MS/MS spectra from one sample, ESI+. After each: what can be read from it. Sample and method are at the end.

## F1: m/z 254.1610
70.0645 30 C4H8N+
98.0602 14 C5H8NO+
120.0808 13 C8H10N+
125.0710 13 C6H9N2O+
166.1338 5 C9H16N3+ (C2H4N2O2 lost)
167.1179 20 C9H15N2O+ (C2H5N3O lost)
194.1288 66 C10H16N3O+ (CH4N2O lost)
195.1129 100 C10H15N2O2+ (CH5N3 lost)
196.1160 10
220.1085 6
237.1345 9 C11H17N4O2+ (NH3 lost)
254.1613 73 C11H20N5O2+ (precursor)
What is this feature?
The ion is C11H20N5O2+. Likely class: Carboxylic acids and derivatives. Estimated probability 1.00. RT = 188 s

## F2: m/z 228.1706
55.0536 8 C4H7+
72.0802 27 C4H10N+
82.0648 8 C5H8N+
84.0804 37 C5H10N+
85.0391 20 C3H5N2O+
99.0919 17 C5H11N2+
110.0712 14 C5H8N3+
112.0760 15 C6H10NO+
127.0867 58 C6H11N2O+
138.1278 9 C9H16N+ (C2H6N2O2 lost)
183.1494 27 C10H19N2O+ (CH3NO lost)
211.1444 100 C11H19N2O2+ (NH3 lost)
212.1478 9
228.1701 19 C11H22N3O2+ (precursor)
Identity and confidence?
The ion is C11H22N3O2+. Likely class: Carboxylic acids and derivatives. Estimated probability 0.97. RT = 188 s.
Possible structures for C11H21N3O2 [M+H]+ (probability): 3-(4-aminobutyl)-6-propan-2-ylpiperazine-2,5-dione, CC(C)C1NC(=O)C(CCCCN)NC1=O (in silico), p=0.10; not listed, p=0.90

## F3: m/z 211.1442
72.0790 43
84.0800 100 C5H10N+
85.0388 54 C3H5N2O+
86.0963 45 C5H12N+
99.0904 25
110.0722 42
125.0713 29 C6H9N2O+ (C5H10O lost)
127.0886 47
138.1286 25 C9H16N+ (C2H3NO2 lost)
153.0669 33 C7H9N2O2+ (C4H10 lost)
166.1231 23 C10H16NO+ (CH3NO lost)
183.1497 27 C10H19N2O+ (CO lost)
195.0760 27
211.1442 31 C11H19N2O2+ (precursor)
Which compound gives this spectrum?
The ion is C11H19N2O2+. Estimated probability 0.94. RT = 191 s.
Possible structures for C11H18N2O2 [M+H]+ (probability): Cyclo(proline-leucine), CC(C)CC1NC(=O)C2CCCN2C1=O, p=0.26; 8-propan-2-yl-6,9-diazaspiro[4.5]decane-7,10-dione, CC(C)C1NC(=O)C2(CCCC2)NC1=O, p=0.03; not listed, p=0.71

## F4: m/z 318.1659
55.0536 12 C4H7+
72.0804 100 C4H10N+
84.0438 37 C4H6NO+
84.0809 10 C5H10N+
86.0963 22 C5H12N+
90.0548 8 C3H8NO2+
102.0548 26 C4H8NO2+
130.0496 23 C5H8NO3+
143.1187 13 C7H15N2O+
147.0777 12
155.0818 9 C7H11N2O2+
201.0877 35 C8H13N2O4+
201.1233 33 C9H17N2O3+
229.1184 9 C10H17N2O4+ (C3H7NO2 lost)
What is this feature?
Ion C13H24N3O6+, likely [M+H]+ of C13H23N3O6; structure open. Likely class: Polypeptides. Estimated probability 0.97. RT = 191 s.
Possible structures for C13H23N3O6 [M+H]+ (probability): Val-Glu-Ala, CC(NC(=O)C(CCC(=O)O)NC(=O)C(N)C(C)C)C(=O)O, p=0.45; Val-Ala-Glu, CC(NC(=O)C(N)C(C)C)C(=O)NC(CCC(=O)O)C(=O)O, p=0.07; not listed, p=0.48

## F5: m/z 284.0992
110.0349 12 C4H4N3O+
135.0302 40 C5H3N4O+
152.0567 100 C5H6N5O+
Which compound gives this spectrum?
Ion C10H14N5O5+, likely [M+H]+ of C10H13N5O5; structure open. Likely class: Purine nucleosides. Estimated probability 0.98. RT = 192 s.
Possible structures for C10H13N5O5 [M+H]+ (probability): Guanosine, Nc1nc2c(ncn2C2OC(CO)C(O)C2O)c(=O)[nH]1, p=0.36; not listed, p=0.64

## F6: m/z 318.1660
55.0540 20 C4H7+
70.0646 6 C4H8N+
72.0802 100 C4H10N+
84.0441 23 C4H6NO+
84.0802 7 C5H10N+
86.0962 9 C5H12N+
90.0549 10 C3H8NO2+
102.0550 17 C4H8NO2+
112.0504 6 C4H6N3O+
130.0493 8 C5H8NO3+
143.1178 9 C7H15N2O+
147.0759 7 C5H11N2O3+
201.0872 41 C8H13N2O4+
201.1235 28 C9H17N2O3+
Annotation?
Ion C13H24N3O6+, likely [M+H]+ of C13H23N3O6; structure open. Likely class: Polypeptides. Estimated probability 0.98. RT = 192 s.
Possible structures for C13H23N3O6 [M+H]+ (probability): Val-Glu-Ala, CC(NC(=O)C(CCC(=O)O)NC(=O)C(N)C(C)C)C(=O)O, p=0.45; Val-Ala-Glu, CC(NC(=O)C(N)C(C)C)C(=O)NC(CCC(=O)O)C(=O)O, p=0.07; not listed, p=0.48

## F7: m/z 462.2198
60.0438 24 C2H6NO+
72.0802 64 C4H10N+
84.0441 87 C4H6NO+
84.0801 12 C5H10N+
102.0549 19 C4H8NO2+
130.0501 47 C5H8NO3+
147.0775 38 C5H11N2O3+
159.1128 100 C7H15N2O2+
187.1078 45 C8H15N2O3+
188.1117 12
223.0695 11
241.0815 34 C10H13N2O5+
258.1082 48 C10H16N3O5+
276.1193 17 C10H18N3O6+
Which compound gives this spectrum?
Ion C18H32N5O9+, likely [M+H]+ of C18H31N5O9; structure open. Estimated probability 0.97. RT = 192 s.
Possible structures for C18H31N5O9 [M+H]+ (probability): CC(C)C(NC(=O)C(N)CO)C(=O)NC(CCC(=O)O)C(=O)NC(CCC(N)=O)C(=O)O (in silico), p=0.13; not listed, p=0.87

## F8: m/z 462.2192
60.0440 24 C2H6NO+
72.0805 59 C4H10N+
84.0440 63 C4H6NO+
86.0968 8 C5H12N+
102.0550 16 C4H8NO2+
130.0500 26 C5H8NO3+
147.0764 36 C5H11N2O3+
159.1132 100 C7H15N2O2+
187.1085 51 C8H15N2O3+
240.0993 13 C12H16O5+•
241.0815 31 C10H13N2O5+
258.1088 56 C10H16N3O5+
276.1205 8
316.1512 8 C13H22N3O6+
What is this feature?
Ion C18H32N5O9+, likely [M+H]+ of C18H31N5O9; structure open. Estimated probability 0.98. RT = 193 s.
Possible structures for C18H31N5O9 [M+H]+ (probability): CC(C)C(NC(=O)C(N)CO)C(=O)NC(CCC(=O)O)C(=O)NC(CCC(N)=O)C(=O)O (in silico), p=0.13; not listed, p=0.87

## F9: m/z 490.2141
70.0647 58 C4H8N+
74.0595 18 C3H8NO+
84.0433 5
84.0808 4 C5H10N+
86.0957 5 C5H12N+
129.0667 6 C5H9N2O2+
141.1041 5
153.0658 4 C7H9N2O2+
169.0972 4 C8H13N2O2+
171.0777 5
203.1032 100 C8H15N2O4+
204.1061 9
217.0827 22 C8H13N2O5+
274.1399 10 C11H20N3O5+
Best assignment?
Ion C19H32N5O10+, likely [M+H]+ of C19H31N5O10; structure open. Likely class: Polypeptides. Estimated probability 0.96. RT = 193 s

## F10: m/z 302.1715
55.0554 7
70.0647 100 C4H8N+
71.0706 8
72.0808 22 C4H10N+
84.0426 8
84.0811 20 C5H10N+
86.0963 15 C5H12N+
110.0735 16
143.1197 8
156.0786 8
187.1435 12 C9H19N2O2+
197.1288 9 C10H17N2O2+
203.1029 55 C8H15N2O4+ (C5H9NO lost)
204.1058 12
What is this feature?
Ion C13H24N3O5+, likely [M+H]+ of C13H23N3O5; structure open. Estimated probability 0.96. RT = 193 s

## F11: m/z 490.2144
70.0645 65 C4H8N+
74.0595 22 C3H8NO+
84.0434 5
86.0960 7 C5H12N+
129.0655 8 C5H9N2O2+
141.1018 4 C7H13N2O+
169.0979 8 C8H13N2O2+
171.0768 4 C7H11N2O3+
189.0864 8 C7H13N2O4+
203.1027 100 C8H15N2O4+
204.1061 8
217.0824 31 C8H13N2O5+
274.1404 9 C11H20N3O5+
288.1190 10 C11H18N3O6+
Identity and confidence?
Ion C19H32N5O10+, likely [M+H]+ of C19H31N5O10; structure open. Likely class: Polypeptides. Estimated probability 0.97. RT = 193 s

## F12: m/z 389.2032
72.0805 6 C4H10N+
84.0440 79 C4H6NO+
84.0799 10 C5H10N+
86.0964 100 C5H12N+
101.0703 10 C4H9N2O+
102.0546 21 C4H8NO2+
130.0498 62 C5H8NO3+
147.0767 96 C5H11N2O3+
215.1391 37 C10H19N2O3+
223.0719 7
241.0827 19 C10H13N2O5+
243.1337 9 C11H19N2O4+
258.1075 32 C10H16N3O5+
276.1183 6 C10H18N3O6+
Best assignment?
Ion C16H29N4O7+, likely [M+H]+ of C16H28N4O7; structure open. Estimated probability 1.00. RT = 193 s.
Possible structures for C16H28N4O7 [M+H]+ (probability): Leu-Glu-Gln, CC(C)CC(N)C(=O)NC(CCC(=O)O)C(=O)NC(CCC(N)=O)C(=O)O, p=0.09; Ile-Glu-Gln, CCC(C)C(N)C(=O)NC(CCC(=O)O)C(=O)NC(CCC(N)=O)C(=O)O, p=0.06; not listed, p=0.85

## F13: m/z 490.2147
70.0646 22 C4H8N+
74.0596 5 C3H8NO+
169.0975 5 C8H13N2O2+
203.1029 100 C8H15N2O4+
204.1066 9
217.0820 24 C8H13N2O5+
274.1404 8 C11H20N3O5+
288.1205 5
What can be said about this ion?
Ion C19H32N5O10+, likely [M+H]+ of C19H31N5O10; structure open. Likely class: Polypeptides. Estimated probability 0.98. RT = 194 s

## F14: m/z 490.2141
70.0646 25 C4H8N+
74.0595 8 C3H8NO+
169.0973 5 C8H13N2O2+
189.0872 4 C7H13N2O4+
203.1028 100 C8H15N2O4+
204.1062 10
217.0820 28 C8H13N2O5+
274.1398 11 C11H20N3O5+
288.1199 5 C11H18N3O6+
What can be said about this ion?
Ion C19H32N5O10+, likely [M+H]+ of C19H31N5O10; structure open. Likely class: Polypeptides. Estimated probability 0.98. RT = 194 s

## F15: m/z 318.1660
55.0536 12 C4H7+
70.0647 25 C4H8N+
71.0678 7
72.0801 100 C4H10N+
73.0833 6
84.0439 26 C4H6NO+
84.0804 8 C5H10N+
86.0957 12 C5H12N+
90.0544 10 C3H8NO2+
102.0557 19 C4H8NO2+
112.0510 17 C4H6N3O+
136.0621 17
201.0870 43 C8H13N2O4+
201.1236 29 C9H17N2O3+
Which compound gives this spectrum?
Ion C13H24N3O6+, likely [M+H]+ of C13H23N3O6; structure open. Likely class: Polypeptides. Estimated probability 0.96. RT = 194 s.
Possible structures for C13H23N3O6 [M+H]+ (probability): Val-Glu-Ala, CC(NC(=O)C(CCC(=O)O)NC(=O)C(N)C(C)C)C(=O)O, p=0.45; Val-Ala-Glu, CC(NC(=O)C(N)C(C)C)C(=O)NC(CCC(=O)O)C(=O)O, p=0.07; not listed, p=0.48

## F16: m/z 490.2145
70.0647 28 C4H8N+
74.0595 8 C3H8NO+
169.0976 6 C8H13N2O2+
189.0876 6 C7H13N2O4+
203.1034 100 C8H15N2O4+
204.1062 13
217.0822 37 C8H13N2O5+
274.1404 18 C11H20N3O5+
288.1196 8 C11H18N3O6+
What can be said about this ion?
Ion C19H32N5O10+, likely [M+H]+ of C19H31N5O10; structure open. Likely class: Polypeptides. Estimated probability 0.98. RT = 195 s

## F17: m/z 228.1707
56.0486 11 C3H6N+
72.0808 12 C4H10N+
83.0605 9 C4H7N2+
84.0440 100 C4H6NO+
84.0803 20 C5H10N+
85.0390 11 C3H5N2O+
86.0961 21 C5H12N+
102.0553 9 C4H8NO2+
110.0714 61 C5H8N3+
127.0869 25 C6H11N2O+
143.1177 12 C7H15N2O+ (C4H7NO lost)
156.0771 82 C6H10N3O2+ (C5H12 lost)
183.1491 8 C10H19N2O+ (CH3NO lost)
211.1449 30 C11H19N2O2+ (NH3 lost)
What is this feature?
Ion C11H22N3O2+, likely [M+H]+ of C11H21N3O2; structure open. Estimated probability 0.78. RT = 195 s.
Possible structures for C11H21N3O2 [M+H]+ (probability): CC(C)CC1NC(=O)C(CCCN)NC1=O (in silico), p=0.10; 3-(4-aminobutyl)-6-propan-2-ylpiperazine-2,5-dione, CC(C)C1NC(=O)C(CCCCN)NC1=O (in silico), p=0.04; not listed, p=0.86

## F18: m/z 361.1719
70.0281 30 C3H4NO+
72.0802 21 C4H10N+
74.0227 12
83.0599 8 C4H7N2+
84.0440 52 C4H6NO+
84.0805 7 C5H10N+
86.0959 20 C5H12N+
129.0663 17 C5H9N2O2+
133.0613 100 C4H9N2O3+
183.1135 17 C9H15N2O2+
198.0874 8 C8H12N3O3+
216.0977 9 C8H14N3O4+
229.1184 11 C10H17N2O4+
244.0929 26 C9H14N3O5+
What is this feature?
Ion C14H25N4O7+, likely [M+H]+ of C14H24N4O7; structure open. Estimated probability 0.98. RT = 195 s

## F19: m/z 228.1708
56.0492 18 C3H6N+
72.0802 15 C4H10N+
83.0603 13 C4H7N2+
84.0441 100 C4H6NO+
84.0806 16 C5H10N+
85.0392 8 C3H5N2O+
86.0963 25 C5H12N+
93.0447 9 C5H5N2+
110.0716 87 C5H8N3+
127.0868 24 C6H11N2O+
143.1179 14 C7H15N2O+ (C4H7NO lost)
156.0772 66 C6H10N3O2+ (C5H12 lost)
183.1492 12 C10H19N2O+ (CH3NO lost)
211.1445 39 C11H19N2O2+ (NH3 lost)
Identity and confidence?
Ion C11H22N3O2+, likely [M+H]+ of C11H21N3O2; structure open. Estimated probability 0.78. RT = 196 s.
Possible structures for C11H21N3O2 [M+H]+ (probability): CC(C)CC1NC(=O)C(CCCN)NC1=O (in silico), p=0.10; 3-(4-aminobutyl)-6-propan-2-ylpiperazine-2,5-dione, CC(C)C1NC(=O)C(CCCCN)NC1=O (in silico), p=0.04; not listed, p=0.86

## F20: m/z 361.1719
70.0281 24 C3H4NO+
72.0805 21 C4H10N+
74.0233 18 C2H4NO2+
84.0439 68 C4H6NO+
86.0963 15 C5H12N+
118.0857 12 C5H12NO2+
129.0658 22 C5H9N2O2+
133.0612 100 C4H9N2O3+
182.0455 11 C8H8NO4+
183.1129 15 C9H15N2O2+
216.0965 11
228.1362 11
229.1181 23 C10H17N2O4+
244.0937 23 C9H14N3O5+
Identity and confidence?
Ion C14H25N4O7+, likely [M+H]+ of C14H24N4O7; structure open. Estimated probability 0.97. RT = 196 s

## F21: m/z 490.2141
70.0646 39 C4H8N+
74.0594 12 C3H8NO+
129.0660 4 C5H9N2O2+
169.0973 8 C8H13N2O2+
189.0873 7 C7H13N2O4+
203.1031 100 C8H15N2O4+
204.1058 14
217.0819 45 C8H13N2O5+
274.1400 21 C11H20N3O5+
288.1191 12 C11H18N3O6+
Which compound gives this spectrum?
Ion C19H32N5O10+, likely [M+H]+ of C19H31N5O10; structure open. Likely class: Polypeptides. Estimated probability 0.98. RT = 196 s

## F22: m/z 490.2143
70.0646 44 C4H8N+
74.0594 13 C3H8NO+
129.0660 5 C5H9N2O2+
169.0973 9 C8H13N2O2+
171.0765 5 C7H11N2O3+
189.0872 9 C7H13N2O4+
203.1029 100 C8H15N2O4+
204.1060 17
217.0820 50 C8H13N2O5+
218.0854 4
274.1402 26 C11H20N3O5+
288.1192 14 C11H18N3O6+
What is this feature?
Ion C19H32N5O10+, likely [M+H]+ of C19H31N5O10; structure open. Likely class: Polypeptides. Estimated probability 0.98. RT = 197 s

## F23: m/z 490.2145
70.0646 46 C4H8N+
74.0594 14 C3H8NO+
129.0661 5 C5H9N2O2+
169.0975 9 C8H13N2O2+
171.0766 4 C7H11N2O3+
189.0874 8 C7H13N2O4+
203.1031 100 C8H15N2O4+
204.1060 16
217.0820 49 C8H13N2O5+
218.0855 4
274.1400 25 C11H20N3O5+
288.1194 14 C11H18N3O6+
Best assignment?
Ion C19H32N5O10+, likely [M+H]+ of C19H31N5O10; structure open. Likely class: Polypeptides. Estimated probability 0.98. RT = 197 s

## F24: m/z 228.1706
70.0647 20 C4H8N+
72.0800 32 C4H10N+
84.0438 31 C4H6NO+
84.0803 33 C5H10N+
85.0395 31 C3H5N2O+
86.0961 12 C5H12N+
110.0714 29 C5H8N3+
112.0753 14 C6H10NO+
127.0865 60 C6H11N2O+
156.0770 25 C6H10N3O2+ (C5H12 lost)
183.1492 17 C10H19N2O+ (CH3NO lost)
211.1444 100 C11H19N2O2+ (NH3 lost)
212.1466 13
228.1704 19 C11H22N3O2+ (precursor)
What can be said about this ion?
Ion C11H22N3O2+, likely [M+H]+ of C11H21N3O2; structure open. Estimated probability 0.81. RT = 199 s.
Possible structures for C11H21N3O2 [M+H]+ (probability): CC(C)CC1NC(=O)C(CCCN)NC1=O (in silico), p=0.10; 3-(4-aminobutyl)-6-propan-2-ylpiperazine-2,5-dione, CC(C)C1NC(=O)C(CCCCN)NC1=O (in silico), p=0.04; not listed, p=0.86

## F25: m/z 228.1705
67.0540 17 C5H7+
70.0641 36
72.0810 31 C4H10N+
84.0447 17 C4H6NO+
84.0807 44 C5H10N+
85.0395 18 C3H5N2O+
86.0957 22 C5H12N+
110.0717 29 C5H8N3+
127.0866 46 C6H11N2O+
138.1285 18 C9H16N+ (C2H6N2O2 lost)
156.0761 32 C6H10N3O2+ (C5H12 lost)
183.1127 17 C9H15N2O2+ (C2H7N lost)
183.1499 28 C10H19N2O+ (CH3NO lost)
211.1443 100 C11H19N2O2+ (NH3 lost)
What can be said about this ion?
Ion C11H22N3O2+, likely [M+H]+ of C11H21N3O2; structure open. Estimated probability 0.79. RT = 200 s.
Possible structures for C11H21N3O2 [M+H]+ (probability): CC(C)CC1NC(=O)C(CCCN)NC1=O (in silico), p=0.10; 3-(4-aminobutyl)-6-propan-2-ylpiperazine-2,5-dione, CC(C)C1NC(=O)C(CCCCN)NC1=O (in silico), p=0.04; not listed, p=0.86

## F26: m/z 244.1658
55.0536 7 C4H7+
56.0497 8 C3H6N+
60.0436 9 C2H6NO+
70.0647 100 C4H8N+
74.0594 23 C3H8NO+
84.0439 16 C4H6NO+
84.0807 44 C5H10N+
86.0958 34 C5H12N+
106.0491 12 C3H8NO3+
129.1015 6 C6H13N2O+
147.1132 8 C6H15N2O2+ (C5H7NO lost)
171.0768 9 C7H11N2O3+ (C4H11N lost)
189.0867 14
217.0830 18
What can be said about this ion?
Ion C11H22N3O3+, likely [M+H]+ of C11H21N3O3; structure open. Likely class: Carboxylic acids and derivatives. Estimated probability 0.99. RT = 201 s.
Possible structures for C11H21N3O3 [M+H]+ (probability): Lysylproline, NCCCCC(N)C(=O)N1CCCC1C(=O)O, p=0.08; prolyllysine, NCCCCC(NC(=O)C1CCCN1)C(=O)O, p=0.04; not listed, p=0.88

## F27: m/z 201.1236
55.0532 19
56.0499 12 C3H6N+
57.0574 27
65.0593 11
67.0544 10 C5H7+
72.0810 100 C4H10N+
82.0504 13
84.0810 94 C5H10N+
85.0793 12
86.0949 13
97.9694 11
98.0604 13 C5H8NO+
124.9682 10
129.1028 70 C6H13N2O+ (C3H4O2 lost)
What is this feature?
The ion is C9H17N2O3+. Estimated probability 0.97. RT = 201 s

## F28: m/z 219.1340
60.0440 100 C2H6NO+
69.0687 5
86.0961 92 C5H12N+
87.0995 5
128.1078 4 C7H14NO+ (C2H5NO3 lost)
132.1023 43 C6H14NO2+ (C3H5NO2 lost)
173.1294 15 C8H17N2O2+ (CH2O2 lost)
What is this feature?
C9H18N2O4, seen as [M+H]+. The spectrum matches Serylleucine, CC(C)CC(NC(=O)C(N)CO)C(=O)O (MSI level 2). No standard was run, so an isomer is possible. Compound class: Organic acids and derivatives / Carboxylic acids and derivatives. RT = 201 s

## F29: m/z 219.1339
60.0439 87 C2H6NO+
69.0697 5
86.0963 100 C5H12N+
87.0997 6
132.1021 40 C6H14NO2+ (C3H5NO2 lost)
173.1287 12 C8H17N2O2+ (CH2O2 lost)
Annotation?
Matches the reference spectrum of Serylleucine. Formula C9H18N2O4, ion [M+H]+, structure CC(C)CC(NC(=O)C(N)CO)C(=O)O. Isomers are not excluded. Class: Organic acids and derivatives > Carboxylic acids and derivatives. RT = 202 s

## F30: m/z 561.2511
70.0643 37 C4H8N+
84.0437 5 C4H6NO+
102.0555 6 C4H8NO2+
131.0820 6 C5H11N2O2+
141.0666 11 C6H9N2O2+
159.0763 8 C6H11N2O3+
187.0721 6
198.0879 7 C8H12N3O3+
216.0985 4 C8H14N3O4+
217.1185 100 C9H17N2O4+
218.1218 11
274.1033 4 C10H16N3O6+
317.1473 8
345.1416 6 C13H21N4O7+
Which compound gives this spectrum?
Ion C22H37N6O11+, likely [M+H]+ of C22H36N6O11; structure open. Likely class: Polypeptides. Estimated probability 0.98. RT = 203 s

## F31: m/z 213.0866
70.0646 100 C4H8N+
71.0674 5
98.0602 4 C5H8NO+
110.0722 6
114.0333 6
125.0714 94 C6H9N2O+ (C3H4O3 lost)
126.0749 7
168.0559 38
170.0713 15
170.0842 6
Which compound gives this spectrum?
Ion C9H13N2O4+, likely [M+H]+ of C9H12N2O4; structure open. Likely class: Carboxylic acids and derivatives. Estimated probability 0.93. RT = 203 s.
Possible structures for C9H12N2O4 [M+H]+ (probability): O=C(O)CC1NC(=O)C2CCCN2C1=O, p=0.30; O=C(O)CC1NC(=O)N2CCCC2C1=O (in silico), p=0.03; not listed, p=0.67

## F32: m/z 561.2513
60.0439 4 C2H6NO+
70.0645 33 C4H8N+
84.0442 7 C4H6NO+
102.0554 5 C4H8NO2+
141.0659 11 C6H9N2O2+
159.0764 7 C6H11N2O3+
187.0712 7 C7H11N2O4+
198.0885 8
199.1084 4 C9H15N2O3+
217.1187 100 C9H17N2O4+
218.1215 9
What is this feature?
Ion C22H37N6O11+, likely [M+H]+ of C22H36N6O11; structure open. Likely class: Polypeptides. Estimated probability 0.99. RT = 204 s

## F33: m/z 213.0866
70.0645 100 C4H8N+
71.0677 4
84.0808 7 C5H10N+
110.0713 6
125.0711 98 C6H9N2O+ (C3H4O3 lost)
126.0734 5
168.0560 29
169.0583 5
170.0722 14
Identity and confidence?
Ion C9H13N2O4+, likely [M+H]+ of C9H12N2O4; structure open. Likely class: Carboxylic acids and derivatives. Estimated probability 0.93. RT = 204 s.
Possible structures for C9H12N2O4 [M+H]+ (probability): O=C(O)CC1NC(=O)C2CCCN2C1=O, p=0.30; O=C(O)CC1NC(=O)N2CCCC2C1=O (in silico), p=0.03; not listed, p=0.67

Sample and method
Sample origin: Pseudomonas aeruginosa
MS platform: timsTOF Pro
Sample metadata: strain: isolate ESP046; extract: methanol; time: grown to OD600 about 2; material: bacterial cell pellet; medium: LB medium; method: reversed-phase C18 LC-MS, ESI positive, timsTOF Pro
Title: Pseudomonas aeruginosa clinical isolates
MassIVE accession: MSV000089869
